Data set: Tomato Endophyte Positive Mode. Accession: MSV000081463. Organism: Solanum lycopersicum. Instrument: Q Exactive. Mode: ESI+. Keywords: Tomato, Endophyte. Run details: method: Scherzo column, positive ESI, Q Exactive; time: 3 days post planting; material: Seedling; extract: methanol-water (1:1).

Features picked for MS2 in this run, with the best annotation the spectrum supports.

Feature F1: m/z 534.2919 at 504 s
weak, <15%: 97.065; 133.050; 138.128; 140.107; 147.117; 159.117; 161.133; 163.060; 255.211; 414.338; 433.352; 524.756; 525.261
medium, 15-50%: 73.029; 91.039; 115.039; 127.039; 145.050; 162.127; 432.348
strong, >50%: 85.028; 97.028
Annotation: Likely formula C25H40O11 ([M+NH4]+, ion C25H44NO11+).
Peak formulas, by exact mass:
255.211 = C19H27+
163.060 = C6H11O5+
162.127 = C11H16N+
161.133 = C12H17+
159.117 = C12H15+
147.117 = C11H15+
145.050 = C6H9O4+
133.050 = C5H9O4+
127.039 = C6H7O3+
115.039 = C5H7O3+
97.065 = C6H9O+
97.028 = C5H5O2+
91.039 = C3H7O3+
85.028 = C4H5O2+
73.029 = C3H5O2+

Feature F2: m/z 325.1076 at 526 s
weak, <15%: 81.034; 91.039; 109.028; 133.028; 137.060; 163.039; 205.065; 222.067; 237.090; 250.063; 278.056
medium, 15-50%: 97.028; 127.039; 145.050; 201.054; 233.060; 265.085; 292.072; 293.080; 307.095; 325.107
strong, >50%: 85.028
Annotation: The ion is C19H17O5+.
Peak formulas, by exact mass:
325.107 = precursor
307.095 = C19H15O4+
293.080 = C18H13O4+
292.072 = C18H12O4+•
265.085 = C17H13O3+
237.090 = C16H13O2+
233.060 = C16H9O2+
205.065 = C15H9O+
201.054 = C12H9O3+
163.039 = C9H7O3+
145.050 = C6H9O4+
137.060 = C8H9O2+
133.028 = C8H5O2+
127.039 = C6H7O3+
109.028 = C6H5O2+
97.028 = C5H5O2+
91.039 = C3H7O3+
85.028 = C4H5O2+
81.034 = C5H5O+

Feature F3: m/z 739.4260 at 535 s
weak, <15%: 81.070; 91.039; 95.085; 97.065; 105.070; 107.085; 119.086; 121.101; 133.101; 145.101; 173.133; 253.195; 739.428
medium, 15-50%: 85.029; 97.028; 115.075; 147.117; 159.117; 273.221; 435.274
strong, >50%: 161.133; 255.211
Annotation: The ion is C39H63O13+. Likely class: Steroids and steroid derivatives.
Peak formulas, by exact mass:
739.428 = precursor
435.274 = C25H39O6+
273.221 = C19H29O+
255.211 = C19H27+
253.195 = C19H25+
173.133 = C13H17+
161.133 = C12H17+
159.117 = C12H15+
147.117 = C11H15+
145.101 = C11H13+
133.101 = C10H13+
121.101 = C9H13+
119.086 = C9H11+
115.075 = C6H11O2+
107.085 = C8H11+
105.070 = C8H9+
97.065 = C6H9O+
97.028 = C5H5O2+
95.085 = C7H11+
91.039 = C3H7O3+
85.029 = C4H5O2+
81.070 = C6H9+

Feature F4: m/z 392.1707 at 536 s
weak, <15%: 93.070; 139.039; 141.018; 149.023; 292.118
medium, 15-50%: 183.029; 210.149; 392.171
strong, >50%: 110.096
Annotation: Precursor ion composition C20H26NO7+; no structure assigned.
Peak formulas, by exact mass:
392.171 = precursor
292.118 = C15H18NO5+
210.149 = C12H20NO2+
183.029 = C8H7O5+
149.023 = C8H5O3+
141.018 = C6H5O4+
139.039 = C7H7O3+
93.070 = C7H9+

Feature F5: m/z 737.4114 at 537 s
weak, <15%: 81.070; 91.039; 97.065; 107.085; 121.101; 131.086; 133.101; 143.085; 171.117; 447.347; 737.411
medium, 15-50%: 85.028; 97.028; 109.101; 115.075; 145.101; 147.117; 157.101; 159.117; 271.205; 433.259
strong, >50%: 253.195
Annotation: The ion is C39H61O13+. Likely class: Steroids and steroid derivatives.
Peak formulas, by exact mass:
737.411 = precursor
447.347 = C28H47O4+
433.259 = C25H37O6+
271.205 = C19H27O+
253.195 = C19H25+
171.117 = C13H15+
159.117 = C12H15+
157.101 = C12H13+
147.117 = C11H15+
145.101 = C11H13+
143.085 = C11H11+
133.101 = C10H13+
131.086 = C10H11+
121.101 = C9H13+
115.075 = C6H11O2+
109.101 = C8H13+
107.085 = C8H11+
97.065 = C6H9O+
97.028 = C5H5O2+
91.039 = C3H7O3+
85.028 = C4H5O2+
81.070 = C6H9+

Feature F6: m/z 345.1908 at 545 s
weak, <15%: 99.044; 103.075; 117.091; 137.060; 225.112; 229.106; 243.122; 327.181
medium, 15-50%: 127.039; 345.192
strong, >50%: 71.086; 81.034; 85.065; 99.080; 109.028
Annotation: The ion is C17H29O7+.
Peak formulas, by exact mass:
345.192 = precursor
327.181 = C17H27O6+
243.122 = C12H19O5+
229.106 = C11H17O5+
225.112 = C12H17O4+
137.060 = C8H9O2+
127.039 = C6H7O3+
117.091 = C6H13O2+
109.028 = C6H5O2+
103.075 = C5H11O2+
99.080 = C6H11O+
99.044 = C5H7O2+
85.065 = C5H9O+
81.034 = C5H5O+
71.086 = C5H11+

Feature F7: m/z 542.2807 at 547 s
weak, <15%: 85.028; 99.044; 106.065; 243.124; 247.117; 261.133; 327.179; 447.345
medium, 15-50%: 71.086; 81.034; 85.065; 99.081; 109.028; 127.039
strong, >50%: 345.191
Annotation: Likely formula C23H40O13 ([M+NH4]+, ion C23H44NO13+). Likely class: Saccharolipids.
Peak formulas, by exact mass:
345.191 = C17H29O7+
261.133 = C12H21O6+
247.117 = C11H19O6+
243.124 = C12H19O5+
127.039 = C6H7O3+
109.028 = C6H5O2+
99.081 = C6H11O+
99.044 = C5H7O2+
85.065 = C5H9O+
85.028 = C4H5O2+
81.034 = C5H5O+
71.086 = C5H11+

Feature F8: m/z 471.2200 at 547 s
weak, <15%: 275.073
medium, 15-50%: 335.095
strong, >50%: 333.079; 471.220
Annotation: Likely formula C21H36O10 ([M+Na]+, ion C21H36NaO10+).
Peak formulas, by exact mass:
471.220 = precursor
335.095 = C11H20NaO10+
333.079 = C11H18NaO10+
275.073 = C9H16NaO8+
Chance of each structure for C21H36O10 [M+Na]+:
CC(C)=CCCC(C)=CCOC1OC(COC2OC(CO)C(O)C2O)C(O)C(O)C1O, p=0.09
Linalyl beta-vicianoside, C=CC(C)(CCC=C(C)C)OC1OC(COC2OCC(O)C(O)C2O)C(O)C(O)C1O, p=0.06
C=CC(C)(CCC=C(C)C)OC1OC(COC2OC(CO)C(O)C2O)C(O)C(O)C1O, p=0.05
C=CC(C)(CCC=C(C)C)OC1OC(COC2OCC(O)(CO)C2O)C(O)C(O)C1O, p=0.04
none of these, p=0.76

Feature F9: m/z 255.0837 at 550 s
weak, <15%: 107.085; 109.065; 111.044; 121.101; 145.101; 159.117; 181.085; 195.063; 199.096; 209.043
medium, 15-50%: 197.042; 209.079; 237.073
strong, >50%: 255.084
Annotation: Likely formula C10H16O6 ([M+Na]+, ion C10H16NaO6+).
Peak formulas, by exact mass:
255.084 = precursor
237.073 = C10H14NaO5+
209.079 = C9H14NaO4+
209.043 = C8H10NaO5+
197.042 = C7H10NaO5+
195.063 = C8H12NaO4+
181.085 = C10H13O3+
111.044 = C6H7O2+
109.065 = C7H9O+
107.085 = C8H11+

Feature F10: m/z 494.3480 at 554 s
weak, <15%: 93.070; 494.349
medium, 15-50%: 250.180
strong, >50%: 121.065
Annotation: Formula only (level 4): C28H47NO6, [M+H]+.
Peak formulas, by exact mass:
494.349 = precursor
250.180 = C15H24NO2+
121.065 = C8H9O+
93.070 = C7H9+

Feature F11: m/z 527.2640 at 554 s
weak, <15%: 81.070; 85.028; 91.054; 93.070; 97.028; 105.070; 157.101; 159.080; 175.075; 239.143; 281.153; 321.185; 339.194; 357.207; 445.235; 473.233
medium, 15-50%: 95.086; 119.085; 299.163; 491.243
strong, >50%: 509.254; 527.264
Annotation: The ion is C30H39O8+.
Peak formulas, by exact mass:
527.264 = precursor
509.254 = C30H37O7+
491.243 = C30H35O6+
473.233 = C30H33O5+
445.235 = C29H33O4+
357.207 = C22H29O4+
339.194 = C22H27O3+
321.185 = C22H25O2+
299.163 = C19H23O3+
281.153 = C19H21O2+
239.143 = C17H19O+
175.075 = C11H11O2+
159.080 = C11H11O+
157.101 = C12H13+
119.085 = C9H11+
105.070 = C8H9+
97.028 = C5H5O2+
95.086 = C7H11+
93.070 = C7H9+
91.054 = C7H7+
85.028 = C4H5O2+
81.070 = C6H9+

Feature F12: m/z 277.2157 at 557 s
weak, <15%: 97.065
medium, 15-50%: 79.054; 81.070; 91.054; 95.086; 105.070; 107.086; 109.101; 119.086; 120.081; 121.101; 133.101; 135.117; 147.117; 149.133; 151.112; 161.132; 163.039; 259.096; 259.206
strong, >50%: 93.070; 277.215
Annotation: C18H28O2, [M+H]+: FA 18:4 or an isomer (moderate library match). The chain is known only by its carbons and double bonds. (fatty acid).
Peak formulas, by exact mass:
277.215 = precursor
259.206 = C18H27O+
161.132 = C12H17+
151.112 = C10H15O+
149.133 = C11H17+
147.117 = C11H15+
135.117 = C10H15+
133.101 = C10H13+
121.101 = C9H13+
119.086 = C9H11+
109.101 = C8H13+
107.086 = C8H11+
105.070 = C8H9+
97.065 = C6H9O+
95.086 = C7H11+
93.070 = C7H9+
91.054 = C7H7+
81.070 = C6H9+
79.054 = C6H7+

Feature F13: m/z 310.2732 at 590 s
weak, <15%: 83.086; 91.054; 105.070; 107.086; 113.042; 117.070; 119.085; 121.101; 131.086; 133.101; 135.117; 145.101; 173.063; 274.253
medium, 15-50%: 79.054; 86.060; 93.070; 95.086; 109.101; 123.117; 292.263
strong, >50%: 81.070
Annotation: The ion is C19H36NO2+.
Peak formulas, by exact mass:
292.263 = C19H34NO+
274.253 = C19H32N+
145.101 = C11H13+
135.117 = C10H15+
133.101 = C10H13+
131.086 = C10H11+
123.117 = C9H15+
121.101 = C9H13+
119.085 = C9H11+
117.070 = C9H9+
109.101 = C8H13+
107.086 = C8H11+
105.070 = C8H9+
95.086 = C7H11+
93.070 = C7H9+
91.054 = C7H7+
86.060 = C4H8NO+
83.086 = C6H11+
81.070 = C6H9+
79.054 = C6H7+

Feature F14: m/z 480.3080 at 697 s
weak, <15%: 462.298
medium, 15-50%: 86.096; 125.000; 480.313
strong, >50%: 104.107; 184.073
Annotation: Level 3: LPC 15:1 | C23H46NO7P | [M+H]+. Double-bond position and branching are not determined.
Peak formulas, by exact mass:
480.313 = precursor
462.298 = C23H45NO6P+
184.073 = C5H15NO4P+
125.000 = C2H6O4P+
104.107 = C5H14NO+
86.096 = C5H12N+

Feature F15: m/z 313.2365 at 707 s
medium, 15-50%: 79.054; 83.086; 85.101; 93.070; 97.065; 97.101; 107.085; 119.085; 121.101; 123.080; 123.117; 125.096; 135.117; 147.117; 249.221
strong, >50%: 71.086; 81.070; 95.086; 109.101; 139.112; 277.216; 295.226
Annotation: The ion is C18H33O4+.
Peak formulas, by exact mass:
295.226 = C18H31O3+
277.216 = C18H29O2+
249.221 = C17H29O+
147.117 = C11H15+
139.112 = C9H15O+
135.117 = C10H15+
125.096 = C8H13O+
123.117 = C9H15+
123.080 = C8H11O+
121.101 = C9H13+
119.085 = C9H11+
109.101 = C8H13+
107.085 = C8H11+
97.101 = C7H13+
97.065 = C6H9O+
95.086 = C7H11+
93.070 = C7H9+
85.101 = C6H13+
83.086 = C6H11+
81.070 = C6H9+
79.054 = C6H7+
71.086 = C5H11+

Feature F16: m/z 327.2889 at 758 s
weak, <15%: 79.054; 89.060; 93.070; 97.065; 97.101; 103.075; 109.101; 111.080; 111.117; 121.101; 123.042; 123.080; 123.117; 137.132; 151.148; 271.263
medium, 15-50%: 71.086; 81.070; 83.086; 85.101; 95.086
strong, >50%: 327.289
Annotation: The ion is C20H39O3+.
Peak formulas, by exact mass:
327.289 = precursor
271.263 = C17H35O2+
151.148 = C11H19+
137.132 = C10H17+
123.117 = C9H15+
123.080 = C8H11O+
121.101 = C9H13+
111.117 = C8H15+
111.080 = C7H11O+
109.101 = C8H13+
103.075 = C5H11O2+
97.101 = C7H13+
97.065 = C6H9O+
95.086 = C7H11+
93.070 = C7H9+
85.101 = C6H13+
83.086 = C6H11+
81.070 = C6H9+
79.054 = C6H7+
71.086 = C5H11+

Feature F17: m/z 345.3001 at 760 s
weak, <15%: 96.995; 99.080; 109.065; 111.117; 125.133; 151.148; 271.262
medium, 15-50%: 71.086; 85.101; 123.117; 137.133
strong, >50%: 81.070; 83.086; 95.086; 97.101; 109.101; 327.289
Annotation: The ion is C20H41O4+. Likely class: Glycerolipids.
Peak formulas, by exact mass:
327.289 = C20H39O3+
151.148 = C11H19+
137.133 = C10H17+
125.133 = C9H17+
123.117 = C9H15+
111.117 = C8H15+
109.101 = C8H13+
109.065 = C7H9O+
99.080 = C6H11O+
97.101 = C7H13+
95.086 = C7H11+
85.101 = C6H13+
83.086 = C6H11+
81.070 = C6H9+
71.086 = C5H11+

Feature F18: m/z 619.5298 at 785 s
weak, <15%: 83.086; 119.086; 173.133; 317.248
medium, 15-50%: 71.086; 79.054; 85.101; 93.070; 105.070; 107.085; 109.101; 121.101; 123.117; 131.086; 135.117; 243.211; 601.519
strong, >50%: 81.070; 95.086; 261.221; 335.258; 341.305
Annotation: Likely formula C39H70O5 ([M+H]+, ion C39H71O5+). Likely class: Glycerolipids.
Peak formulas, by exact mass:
601.519 = C39H69O4+
341.305 = C21H41O3+
335.258 = C21H35O3+
317.248 = C21H33O2+
261.221 = C18H29O+
243.211 = C18H27+
173.133 = C13H17+
135.117 = C10H15+
131.086 = C10H11+
123.117 = C9H15+
121.101 = C9H13+
119.086 = C9H11+
109.101 = C8H13+
107.085 = C8H11+
105.070 = C8H9+
95.086 = C7H11+
93.070 = C7H9+
85.101 = C6H13+
83.086 = C6H11+
81.070 = C6H9+
79.054 = C6H7+
71.086 = C5H11+

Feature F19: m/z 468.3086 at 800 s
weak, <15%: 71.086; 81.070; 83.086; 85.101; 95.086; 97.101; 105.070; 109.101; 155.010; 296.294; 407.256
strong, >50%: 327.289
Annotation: Lipid: LPE 17:0 (C22H46NO7P, [M+H]+). Branching and the place of the chain on the backbone are not determined.
Peak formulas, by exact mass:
407.256 = C20H40O6P+
327.289 = C20H39O3+
296.294 = C19H38NO+
155.010 = C3H8O5P+
109.101 = C8H13+
105.070 = C8H9+
97.101 = C7H13+
95.086 = C7H11+
85.101 = C6H13+
83.086 = C6H11+
81.070 = C6H9+
71.086 = C5H11+

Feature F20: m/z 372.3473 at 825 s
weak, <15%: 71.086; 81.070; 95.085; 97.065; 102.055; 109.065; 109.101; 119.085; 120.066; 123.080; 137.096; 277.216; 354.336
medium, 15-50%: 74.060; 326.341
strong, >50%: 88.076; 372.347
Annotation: Likely formula C22H45NO3 ([M+H]+, ion C22H46NO3+). Likely class: Carboxylic acids and derivatives.
Peak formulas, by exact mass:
372.347 = precursor
354.336 = C22H44NO2+
326.341 = C21H44NO+
137.096 = C9H13O+
123.080 = C8H11O+
120.066 = C4H10NO3+
119.085 = C9H11+
109.101 = C8H13+
109.065 = C7H9O+
102.055 = C4H8NO2+
97.065 = C6H9O+
95.085 = C7H11+
88.076 = C4H10NO+
81.070 = C6H9+
74.060 = C3H8NO+
71.086 = C5H11+
